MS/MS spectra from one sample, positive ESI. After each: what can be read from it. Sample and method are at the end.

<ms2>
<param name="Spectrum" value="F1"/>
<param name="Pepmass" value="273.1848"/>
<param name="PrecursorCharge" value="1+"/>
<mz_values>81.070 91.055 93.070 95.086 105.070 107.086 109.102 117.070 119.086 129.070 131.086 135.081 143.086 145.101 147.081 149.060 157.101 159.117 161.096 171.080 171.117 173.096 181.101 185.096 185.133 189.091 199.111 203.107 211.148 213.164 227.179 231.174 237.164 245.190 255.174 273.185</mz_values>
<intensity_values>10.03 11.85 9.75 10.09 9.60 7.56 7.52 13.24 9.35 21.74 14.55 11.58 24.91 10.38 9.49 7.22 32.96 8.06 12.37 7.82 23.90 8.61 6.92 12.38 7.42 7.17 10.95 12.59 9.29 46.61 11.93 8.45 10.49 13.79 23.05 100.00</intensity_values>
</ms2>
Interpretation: Composition C18H25O2+; not identified further. tR 5.1 min.
Assigned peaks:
  81.070 C6H9+
  91.055 C7H7+
  93.070 C7H9+
  95.086 C7H11+
  105.070 C8H9+
  107.086 C8H11+
  109.102 C8H13+
  117.070 C9H9+
  119.086 C9H11+
  129.070 C10H9+
  131.086 C10H11+
  135.081 C9H11O+
  143.086 C11H11+
  145.101 C11H13+
  147.081 C10H11O+
  149.060 C9H9O2+
  157.101 C12H13+
  159.117 C12H15+
  161.096 C11H13O+
  171.080 C12H11O+
  171.117 C13H15+
  173.096 C12H13O+
  185.096 C13H13O+
  185.133 C14H17+
  189.091 C12H13O2+
  199.111 C14H15O+
  203.107 C13H15O2+
  211.148 C16H19+
  213.164 C16H21+
  227.179 C17H23+
  231.174 C16H23O+
  237.164 C18H21+
  245.190 C17H25O+
  255.174 C18H23O+
  273.185 C18H25O2+ precursor

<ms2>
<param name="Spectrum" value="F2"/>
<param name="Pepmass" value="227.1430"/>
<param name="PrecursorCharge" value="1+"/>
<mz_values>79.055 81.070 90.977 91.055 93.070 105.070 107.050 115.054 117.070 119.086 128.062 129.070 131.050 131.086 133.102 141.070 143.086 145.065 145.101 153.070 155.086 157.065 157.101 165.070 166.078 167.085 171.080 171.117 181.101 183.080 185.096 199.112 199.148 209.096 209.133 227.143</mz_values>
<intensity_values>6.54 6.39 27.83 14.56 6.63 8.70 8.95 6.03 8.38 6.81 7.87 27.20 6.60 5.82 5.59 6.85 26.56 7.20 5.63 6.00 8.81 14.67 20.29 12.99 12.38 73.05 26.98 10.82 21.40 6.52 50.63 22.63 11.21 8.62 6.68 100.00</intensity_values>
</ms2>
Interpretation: Composition C16H19O+; not identified further. tR 5.2 min.
Assigned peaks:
  79.055 C6H7+
  81.070 C6H9+
  91.055 C7H7+
  93.070 C7H9+
  105.070 C8H9+
  107.050 C7H7O+
  115.054 C9H7+
  117.070 C9H9+
  119.086 C9H11+
  128.062 C10H8+•
  129.070 C10H9+
  131.050 C9H7O+
  131.086 C10H11+
  133.102 C10H13+
  141.070 C11H9+
  143.086 C11H11+
  145.065 C10H9O+
  145.101 C11H13+
  153.070 C12H9+
  155.086 C12H11+
  157.065 C11H9O+
  157.101 C12H13+
  165.070 C13H9+
  166.078 C13H10+•
  167.085 C13H11+
  171.080 C12H11O+
  171.117 C13H15+
  181.101 C14H13+
  183.080 C13H11O+
  185.096 C13H13O+
  199.112 C14H15O+
  199.148 C15H19+
  209.133 C16H17+
  227.143 C16H19O+ precursor

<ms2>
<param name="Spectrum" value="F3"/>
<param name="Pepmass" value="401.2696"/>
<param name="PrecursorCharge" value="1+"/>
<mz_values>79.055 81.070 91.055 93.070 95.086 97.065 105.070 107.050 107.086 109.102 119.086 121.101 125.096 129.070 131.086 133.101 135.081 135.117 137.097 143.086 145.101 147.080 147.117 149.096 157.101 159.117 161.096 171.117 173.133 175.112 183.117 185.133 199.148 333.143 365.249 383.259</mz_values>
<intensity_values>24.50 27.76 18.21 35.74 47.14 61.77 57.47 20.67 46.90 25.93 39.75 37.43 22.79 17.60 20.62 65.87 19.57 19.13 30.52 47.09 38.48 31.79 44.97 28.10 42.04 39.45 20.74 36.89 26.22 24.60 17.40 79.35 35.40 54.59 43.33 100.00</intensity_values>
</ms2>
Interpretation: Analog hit: Medrysone | CC(=O)C1CCC2C3CC(C)C4=CC(=O)CCC4(C)C3C(O)CC12C | [M+H]+ | delta +56.0262 | +C3H4O. Formula C25H36O4, [M+H]+. The scaffold is a hypothesis. tR 5.2 min.
Assigned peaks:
  79.055 C6H7+
  81.070 C6H9+
  91.055 C7H7+
  93.070 C7H9+
  95.086 C7H11+
  97.065 C6H9O+
  105.070 C8H9+
  107.086 C8H11+
  109.102 C8H13+
  119.086 C9H11+
  121.101 C9H13+
  125.096 C8H13O+
  131.086 C10H11+
  133.101 C10H13+
  135.081 C9H11O+
  135.117 C10H15+
  137.097 C9H13O+
  143.086 C11H11+
  145.101 C11H13+
  147.080 C10H11O+
  147.117 C11H15+
  149.096 C10H13O+
  157.101 C12H13+
  159.117 C12H15+
  161.096 C11H13O+
  171.117 C13H15+
  173.133 C13H17+
  175.112 C12H15O+
  183.117 C14H15+
  185.133 C14H17+
  365.249 C25H33O2+
  383.259 C25H35O3+

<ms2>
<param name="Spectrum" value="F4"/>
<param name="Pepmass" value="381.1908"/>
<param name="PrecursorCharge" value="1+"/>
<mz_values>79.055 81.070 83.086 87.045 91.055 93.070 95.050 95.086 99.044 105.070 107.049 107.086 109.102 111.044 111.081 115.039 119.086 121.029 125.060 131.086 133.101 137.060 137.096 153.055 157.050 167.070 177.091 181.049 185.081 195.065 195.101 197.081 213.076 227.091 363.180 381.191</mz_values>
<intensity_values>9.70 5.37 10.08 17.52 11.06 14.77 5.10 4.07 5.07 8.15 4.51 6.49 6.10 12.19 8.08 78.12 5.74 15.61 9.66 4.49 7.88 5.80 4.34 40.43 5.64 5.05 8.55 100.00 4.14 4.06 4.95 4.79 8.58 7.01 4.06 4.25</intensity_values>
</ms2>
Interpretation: C20H29O7+; most likely C20H28O7 as [M+H]+. No structure assigned. tR 5.2 min.
Assigned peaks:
  79.055 C6H7+
  81.070 C6H9+
  83.086 C6H11+
  87.045 C4H7O2+
  91.055 C7H7+
  93.070 C7H9+
  95.050 C6H7O+
  95.086 C7H11+
  99.044 C5H7O2+
  105.070 C8H9+
  107.049 C7H7O+
  107.086 C8H11+
  109.102 C8H13+
  111.044 C6H7O2+
  111.081 C7H11O+
  115.039 C5H7O3+
  119.086 C9H11+
  121.029 C7H5O2+
  125.060 C7H9O2+
  131.086 C10H11+
  133.101 C10H13+
  137.060 C8H9O2+
  137.096 C9H13O+
  153.055 C8H9O3+
  157.050 C7H9O4+
  167.070 C9H11O3+
  177.091 C11H13O2+
  181.049 C9H9O4+
  185.081 C9H13O4+
  195.065 C10H11O4+
  195.101 C11H15O3+
  197.081 C10H13O4+
  213.076 C10H13O5+
  227.091 C11H15O5+
  363.180 C20H27O6+
  381.191 C20H29O7+ precursor

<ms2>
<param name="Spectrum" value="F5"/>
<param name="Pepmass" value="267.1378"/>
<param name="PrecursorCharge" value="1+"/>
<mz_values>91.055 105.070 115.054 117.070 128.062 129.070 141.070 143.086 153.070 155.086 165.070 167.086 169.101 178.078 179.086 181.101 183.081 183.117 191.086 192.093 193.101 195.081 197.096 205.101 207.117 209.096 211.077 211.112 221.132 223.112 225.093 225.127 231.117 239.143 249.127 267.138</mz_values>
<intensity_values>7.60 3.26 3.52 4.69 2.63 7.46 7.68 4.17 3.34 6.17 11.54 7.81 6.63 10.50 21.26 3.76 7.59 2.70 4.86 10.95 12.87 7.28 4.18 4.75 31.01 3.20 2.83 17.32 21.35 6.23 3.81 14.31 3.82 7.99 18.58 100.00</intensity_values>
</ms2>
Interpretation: Composition C18H19O2+; not identified further. tR 5.2 min.
Assigned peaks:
  91.055 C7H7+
  105.070 C8H9+
  115.054 C9H7+
  117.070 C9H9+
  129.070 C10H9+
  141.070 C11H9+
  143.086 C11H11+
  153.070 C12H9+
  155.086 C12H11+
  165.070 C13H9+
  167.086 C13H11+
  169.101 C13H13+
  178.078 C14H10+•
  179.086 C14H11+
  181.101 C14H13+
  183.081 C13H11O+
  183.117 C14H15+
  191.086 C15H11+
  192.093 C15H12+•
  193.101 C15H13+
  195.081 C14H11O+
  197.096 C14H13O+
  205.101 C16H13+
  207.117 C16H15+
  209.096 C15H13O+
  211.112 C15H15O+
  221.132 C17H17+
  223.112 C16H15O+
  225.127 C16H17O+
  231.117 C18H15+
  239.143 C17H19O+
  249.127 C18H17O+
  267.138 C18H19O2+ precursor

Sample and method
Organism: Stachytarpheta cayennensis
Mass spectrometer: Q Exactive
Sample: latitude and longitude as deposited: 21.64 N, 158.07 W; material: plant; extract: methanol-water (4:1); method: C18 reverse phase, positive mode, Q Exactive
Dataset: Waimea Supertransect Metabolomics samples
